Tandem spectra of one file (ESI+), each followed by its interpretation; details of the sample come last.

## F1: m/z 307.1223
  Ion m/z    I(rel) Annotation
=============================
   60.045      0.07 C2H6NO+
   81.045      0.08 C4H5N2+
   86.096      0.16 C5H12N+
   87.055      0.08 C3H7N2O+
   87.100      0.04
  122.071      1.00 C6H8N3+ (C8H11NO2S lost)
  144.048      0.55 C6H10NOS+ (C8H9N3O lost)
  164.082      0.99 C8H10N3O+ (C6H9NOS lost)
  173.128      0.18
  174.132      0.06
  175.022      0.05
  201.124      0.05
  202.127      0.05
  307.123      0.14 C14H19N4O2S+ precursor
Interpretation: Ion C14H19N4O2S+, likely [M]+ of C14H19N4O2S; structure open. Likely class: Diazines. tR 77 s.
Structure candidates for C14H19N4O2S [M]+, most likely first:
  CC(=O)Nc1nc(C)ncc1C[n+]1csc(CCO)c1C (in silico) 20%
  CC(=O)OCCc1sc[n+](Cc2cnc(C)nc2N)c1C 9%
  CC(=O)Nc1ccc(C[n+]2csc(CCO)c2C)c(N)n1 3%
  other 68%

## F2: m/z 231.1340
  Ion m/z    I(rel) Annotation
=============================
   84.081      0.97 C5H10N+ (C5H9NO4 lost)
  126.091      1.00 C7H12NO+ (C3H7NO3 lost)
  130.086      0.04 C6H12NO2+ (C4H7NO2 lost)
  139.039      0.04 C7H7O3+ (C3H12N2O lost)
  189.123      0.11 C8H17N2O3+ (C2H2O lost)
  213.122      0.05
  231.134      0.07 C10H19N2O4+ precursor
Interpretation: Ion formula C10H19N2O4+; adduct and structure open. Likely class: Carboxylic acids and derivatives. tR 79 s.

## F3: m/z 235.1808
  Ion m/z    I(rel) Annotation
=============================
   86.096      1.00 C5H12N+ (C9H11NO lost)
  113.964      0.05
  144.102      0.09
  190.107      0.12
  235.181      0.24 C14H23N2O+ precursor
Interpretation: Ion C14H23N2O+, likely [M+H]+ of C14H22N2O; structure open. tR 82 s.

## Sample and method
Sample origin: Mus musculus
MS platform: Q Exactive
Dataset: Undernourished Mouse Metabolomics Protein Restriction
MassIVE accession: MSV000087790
